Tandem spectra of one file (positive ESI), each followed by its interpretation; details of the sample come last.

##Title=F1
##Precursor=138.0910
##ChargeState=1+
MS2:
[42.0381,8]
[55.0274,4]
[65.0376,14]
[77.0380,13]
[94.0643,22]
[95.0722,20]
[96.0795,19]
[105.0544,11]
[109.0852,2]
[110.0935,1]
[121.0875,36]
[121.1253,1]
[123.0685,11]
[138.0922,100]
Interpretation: The ion is C8H12NO+. Confidence 1.00.
Structure candidates for C8H12NO [M]+, most likely first: 9% 1-hydroxy-3,4,5-trimethylpyridin-1-ium, Cc1c[n+](O)cc(C)c1C | 6% 1-hydroxy-2,4,5-trimethylpyridin-1-ium, Cc1cc(C)[n+](O)cc1C | 6% 1-hydroxy-2,4,6-trimethylpyridin-1-ium, Cc1cc(C)[n+](O)c(C)c1 | 5% 1-hydroxy-2,3,4-trimethylpyridin-1-ium, Cc1cc[n+](O)c(C)c1C | 74% something else
Peak formulas, by exact mass: 65.0376 C5H5+ | 77.0380 C6H5+ | 94.0643 C6H8N+ | 121.0875 C8H11N+• | 123.0685 C7H9NO+• | 138.0922 C8H12NO+ precursor

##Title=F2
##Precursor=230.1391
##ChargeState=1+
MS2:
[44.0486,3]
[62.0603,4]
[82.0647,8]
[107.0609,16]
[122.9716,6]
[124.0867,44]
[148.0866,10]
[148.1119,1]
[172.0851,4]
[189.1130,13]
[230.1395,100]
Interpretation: The ion is C12H16N5+. Confidence 0.94.
Peak formulas, by exact mass: 44.0486 C2H6N+ | 82.0647 C5H8N+ | 107.0609 C6H7N2+ | 124.0867 C6H10N3+ | 148.0866 C8H10N3+ | 189.1130 C10H13N4+ | 230.1395 C12H16N5+ precursor

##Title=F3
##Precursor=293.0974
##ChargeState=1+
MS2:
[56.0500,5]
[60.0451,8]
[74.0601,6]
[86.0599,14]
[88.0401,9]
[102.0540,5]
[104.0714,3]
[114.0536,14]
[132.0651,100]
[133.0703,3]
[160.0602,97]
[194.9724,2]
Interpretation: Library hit: EDTA; C10H16N2O8; [M+H]+; O=C(O)CN(CCN(CC(=O)O)CC(=O)O)CC(=O)O. Isomers are not excluded.
Peak formulas, by exact mass: 56.0500 C3H6N+ | 60.0451 C2H6NO+ | 74.0601 C3H8NO+ | 86.0599 C4H8NO+ | 88.0401 C3H6NO2+ | 102.0540 C4H8NO2+ | 104.0714 C4H10NO2+ | 132.0651 C5H10NO3+ | 160.0602 C6H10NO4+ (*CCN(CC(=O)O)CC(=O)O)

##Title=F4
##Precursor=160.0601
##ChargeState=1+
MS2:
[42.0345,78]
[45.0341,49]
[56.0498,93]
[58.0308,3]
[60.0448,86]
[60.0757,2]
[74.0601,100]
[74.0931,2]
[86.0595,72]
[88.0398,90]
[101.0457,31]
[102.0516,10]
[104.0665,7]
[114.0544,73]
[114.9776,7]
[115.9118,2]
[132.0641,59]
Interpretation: The ion is C6H10NO4+. Class: Carboxylic acids and derivatives. Confidence 0.99.
Peak formulas, by exact mass: 42.0345 C2H4N+ | 45.0341 C2H5O+ | 56.0498 C3H6N+ | 60.0448 C2H6NO+ | 74.0601 C3H8NO+ | 86.0595 C4H8NO+ | 88.0398 C3H6NO2+ | 114.0544 C5H8NO2+

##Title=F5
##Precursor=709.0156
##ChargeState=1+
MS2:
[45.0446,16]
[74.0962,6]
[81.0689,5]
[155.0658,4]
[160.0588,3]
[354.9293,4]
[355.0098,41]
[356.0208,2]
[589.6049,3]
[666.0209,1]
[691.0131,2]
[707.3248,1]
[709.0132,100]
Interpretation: No annotation.

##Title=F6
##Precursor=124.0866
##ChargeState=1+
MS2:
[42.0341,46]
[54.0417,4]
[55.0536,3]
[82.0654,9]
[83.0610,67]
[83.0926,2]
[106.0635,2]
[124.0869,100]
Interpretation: The ion is C6H10N3+. Confidence 1.00.
Peak formulas, by exact mass: 42.0341 C2H4N+ | 55.0536 C4H7+ | 82.0654 C5H8N+ | 83.0610 C4H7N2+ | 124.0869 C6H10N3+ precursor

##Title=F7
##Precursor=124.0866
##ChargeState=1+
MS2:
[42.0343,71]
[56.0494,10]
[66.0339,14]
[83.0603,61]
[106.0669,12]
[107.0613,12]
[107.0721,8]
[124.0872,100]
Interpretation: The ion is C6H10N3+. Confidence 1.00.
Peak formulas, by exact mass: 42.0343 C2H4N+ | 56.0494 C3H6N+ | 66.0339 C4H4N+ | 83.0603 C4H7N2+ | 124.0872 C6H10N3+ precursor

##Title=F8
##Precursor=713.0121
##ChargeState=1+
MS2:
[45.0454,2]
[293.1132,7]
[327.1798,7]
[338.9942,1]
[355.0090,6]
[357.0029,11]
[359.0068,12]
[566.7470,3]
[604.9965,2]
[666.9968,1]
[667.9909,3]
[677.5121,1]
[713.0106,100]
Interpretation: No annotation.

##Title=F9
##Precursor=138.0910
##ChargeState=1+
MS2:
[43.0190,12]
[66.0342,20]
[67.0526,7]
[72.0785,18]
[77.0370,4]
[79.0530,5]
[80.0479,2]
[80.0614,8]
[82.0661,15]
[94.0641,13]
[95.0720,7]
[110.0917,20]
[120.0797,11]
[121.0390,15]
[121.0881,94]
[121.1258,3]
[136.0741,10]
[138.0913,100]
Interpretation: The ion is C8H12NO+. Confidence 1.00.
Structure candidates, most likely first: 7% 2,4,6-Trimethylpyridine 1-oxide, Cc1cc(C)[n+]([O-])c(C)c1 as [M+H]+ | 4% 1-hydroxy-2,4,5-trimethylpyridin-1-ium, Cc1cc(C)[n+](O)cc1C as [M]+ | 4% 1-hydroxy-2,3,6-trimethylpyridin-1-ium, Cc1ccc(C)[n+](O)c1C as [M]+ | 85% something else
Peak formulas, by exact mass: 66.0342 C4H4N+ | 79.0530 C6H7+ | 82.0661 C5H8N+ | 94.0641 C6H8N+ | 120.0797 C8H10N+ | 121.0881 C8H11N+• | 138.0913 C8H12NO+ precursor

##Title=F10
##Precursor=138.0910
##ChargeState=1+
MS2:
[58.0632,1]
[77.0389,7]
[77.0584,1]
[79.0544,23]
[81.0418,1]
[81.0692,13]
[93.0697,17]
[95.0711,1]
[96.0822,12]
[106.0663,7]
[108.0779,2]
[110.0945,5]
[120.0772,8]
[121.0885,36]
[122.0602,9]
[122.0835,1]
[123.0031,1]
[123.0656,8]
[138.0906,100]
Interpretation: The ion is C8H12NO+. Confidence 1.00.
Structure candidates, most likely first: 5% 2,4,5-trimethyl-1-oxidopyridin-1-ium, Cc1cc(C)[n+]([O-])cc1C as [M+H]+ | 5% 1-hydroxy-2,3,4-trimethylpyridin-1-ium, Cc1cc[n+](O)c(C)c1C as [M]+ | 4% 2,4,6-Trimethylpyridine 1-oxide, Cc1cc(C)[n+]([O-])c(C)c1 as [M+H]+ | 86% something else
Peak formulas, by exact mass: 77.0389 C6H5+ | 79.0544 C6H7+ | 81.0692 C6H9+ | 93.0697 C7H9+ | 121.0885 C8H11N+• | 122.0602 C7H8NO+ | 138.0906 C8H12NO+ precursor

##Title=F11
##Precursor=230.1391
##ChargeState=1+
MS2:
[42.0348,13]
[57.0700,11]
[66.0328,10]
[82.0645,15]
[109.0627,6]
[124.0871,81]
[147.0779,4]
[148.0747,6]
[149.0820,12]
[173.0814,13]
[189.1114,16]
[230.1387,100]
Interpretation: The ion is C12H16N5+. Class: Diazines. Confidence 0.94.
Peak formulas, by exact mass: 42.0348 C2H4N+ | 57.0700 C4H9+ | 66.0328 C4H4N+ | 82.0645 C5H8N+ | 124.0871 C6H10N3+ | 149.0820 C7H9N4+ | 173.0814 C9H9N4+ | 230.1387 C12H16N5+ precursor

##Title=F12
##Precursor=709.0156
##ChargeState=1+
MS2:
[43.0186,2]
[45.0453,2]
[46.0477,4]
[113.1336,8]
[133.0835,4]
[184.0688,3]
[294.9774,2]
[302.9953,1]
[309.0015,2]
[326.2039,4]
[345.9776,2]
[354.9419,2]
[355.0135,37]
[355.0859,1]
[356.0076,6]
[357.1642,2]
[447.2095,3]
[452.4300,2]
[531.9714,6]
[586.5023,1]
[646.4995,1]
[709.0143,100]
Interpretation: Unassigned.

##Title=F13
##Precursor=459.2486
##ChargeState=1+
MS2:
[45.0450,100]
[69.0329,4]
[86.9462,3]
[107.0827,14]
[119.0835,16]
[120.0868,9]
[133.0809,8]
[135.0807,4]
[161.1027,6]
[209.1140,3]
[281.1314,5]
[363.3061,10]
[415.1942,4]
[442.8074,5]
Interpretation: Unassigned.

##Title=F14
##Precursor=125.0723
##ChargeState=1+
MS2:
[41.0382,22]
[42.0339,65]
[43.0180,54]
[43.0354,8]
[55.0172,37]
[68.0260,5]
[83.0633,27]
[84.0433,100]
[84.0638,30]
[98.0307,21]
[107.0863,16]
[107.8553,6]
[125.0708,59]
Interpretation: The ion is C6H9N2O+. Confidence 0.91.
Peak formulas, by exact mass: 41.0382 C3H5+ | 42.0339 C2H4N+ | 43.0180 C2H3O+ | 55.0172 C3H3O+ | 84.0433 C4H6NO+ | 125.0708 C6H9N2O+ precursor

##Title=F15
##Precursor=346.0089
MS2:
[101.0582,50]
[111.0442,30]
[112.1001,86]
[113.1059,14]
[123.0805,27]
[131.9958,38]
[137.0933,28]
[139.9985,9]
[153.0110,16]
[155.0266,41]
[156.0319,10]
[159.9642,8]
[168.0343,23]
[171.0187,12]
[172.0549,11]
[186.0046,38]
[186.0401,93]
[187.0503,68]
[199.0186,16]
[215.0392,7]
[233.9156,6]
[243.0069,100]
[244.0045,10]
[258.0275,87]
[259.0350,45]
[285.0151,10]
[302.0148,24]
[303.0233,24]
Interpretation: Unassigned.

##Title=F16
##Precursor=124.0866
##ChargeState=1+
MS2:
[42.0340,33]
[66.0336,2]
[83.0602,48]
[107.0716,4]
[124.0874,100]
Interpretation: The ion is C6H10N3+. Confidence 1.00.
Peak formulas, by exact mass: 42.0340 C2H4N+ | 66.0336 C4H4N+ | 83.0602 C4H7N2+ | 124.0874 C6H10N3+ precursor

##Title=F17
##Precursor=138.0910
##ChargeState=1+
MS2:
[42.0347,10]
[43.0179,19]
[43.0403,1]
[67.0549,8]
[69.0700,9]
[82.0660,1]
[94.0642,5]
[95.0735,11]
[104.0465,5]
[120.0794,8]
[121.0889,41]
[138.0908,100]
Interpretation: The ion is C8H12NO+. Confidence 0.99.
Structure candidates, most likely first: 17% 2,4,6-Trimethylpyridine 1-oxide, Cc1cc(C)[n+]([O-])c(C)c1 as [M+H]+ | 9% 1-hydroxy-3,4,5-trimethylpyridin-1-ium, Cc1c[n+](O)cc(C)c1C as [M]+ | 9% 1-hydroxy-2,3,4-trimethylpyridin-1-ium, Cc1cc[n+](O)c(C)c1C as [M]+ | 8% 1-hydroxy-2,3,6-trimethylpyridin-1-ium, Cc1ccc(C)[n+](O)c1C as [M]+ | 4% 2,4,5-trimethyl-1-oxidopyridin-1-ium, Cc1cc(C)[n+]([O-])cc1C as [M+H]+ | 53% something else
Peak formulas, by exact mass: 42.0347 C2H4N+ | 43.0179 C2H3O+ | 67.0549 C5H7+ | 69.0700 C5H9+ | 94.0642 C6H8N+ | 121.0889 C8H11N+• | 138.0908 C8H12NO+ precursor

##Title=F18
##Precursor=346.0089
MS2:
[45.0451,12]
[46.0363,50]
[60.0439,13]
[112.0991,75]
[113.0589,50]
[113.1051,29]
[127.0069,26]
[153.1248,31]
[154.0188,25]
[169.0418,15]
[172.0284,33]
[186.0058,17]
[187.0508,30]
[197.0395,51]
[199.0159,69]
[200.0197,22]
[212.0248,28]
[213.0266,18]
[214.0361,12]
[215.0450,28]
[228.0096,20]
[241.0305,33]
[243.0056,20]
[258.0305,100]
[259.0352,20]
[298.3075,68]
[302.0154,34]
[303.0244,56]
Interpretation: Unknown.

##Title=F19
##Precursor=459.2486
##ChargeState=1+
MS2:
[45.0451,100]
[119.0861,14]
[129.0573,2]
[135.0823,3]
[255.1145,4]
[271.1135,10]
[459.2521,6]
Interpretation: No confident match or formula.

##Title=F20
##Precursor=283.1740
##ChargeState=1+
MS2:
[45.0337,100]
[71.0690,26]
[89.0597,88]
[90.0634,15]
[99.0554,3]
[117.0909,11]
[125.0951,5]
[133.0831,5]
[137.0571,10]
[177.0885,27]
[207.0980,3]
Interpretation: [M+H]+ of C12H26O7: Hexaethylene glycol, OCCOCCOCCOCCOCCOCCO. Confidence 0.93.
Structure candidates for C12H26O7 [M+H]+, most likely first: 93% Hexaethylene glycol, OCCOCCOCCOCCOCCOCCO | 7% something else
Peak formulas, by exact mass: 45.0337 C2H5O+ | 89.0597 C4H9O2+ (*CCOCCO) | 117.0909 C6H13O2+ | 125.0951 C8H13O+

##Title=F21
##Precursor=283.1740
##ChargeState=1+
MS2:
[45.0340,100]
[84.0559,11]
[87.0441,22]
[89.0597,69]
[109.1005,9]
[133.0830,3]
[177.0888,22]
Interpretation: [M+H]+ of C12H26O7: Hexaethylene glycol, OCCOCCOCCOCCOCCOCCO. Class: Organooxygen compounds. Confidence 0.94.
Structure candidates for C12H26O7 [M+H]+, most likely first: 94% Hexaethylene glycol, OCCOCCOCCOCCOCCOCCO | 6% something else
Peak formulas, by exact mass: 45.0340 C2H5O+ | 87.0441 C4H7O2+ | 89.0597 C4H9O2+ (*CCOCCO) | 109.1005 C8H13+

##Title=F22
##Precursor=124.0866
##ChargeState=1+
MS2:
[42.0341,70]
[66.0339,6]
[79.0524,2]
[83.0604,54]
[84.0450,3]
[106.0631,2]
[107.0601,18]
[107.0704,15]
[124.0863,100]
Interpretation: The ion is C6H10N3+. Confidence 1.00.
Peak formulas, by exact mass: 42.0341 C2H4N+ | 66.0339 C4H4N+ | 83.0604 C4H7N2+ | 107.0601 C6H7N2+ | 124.0863 C6H10N3+ precursor

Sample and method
Source: Homo sapiens
Acquired on: 6545 Q-TOF LC/MS
Study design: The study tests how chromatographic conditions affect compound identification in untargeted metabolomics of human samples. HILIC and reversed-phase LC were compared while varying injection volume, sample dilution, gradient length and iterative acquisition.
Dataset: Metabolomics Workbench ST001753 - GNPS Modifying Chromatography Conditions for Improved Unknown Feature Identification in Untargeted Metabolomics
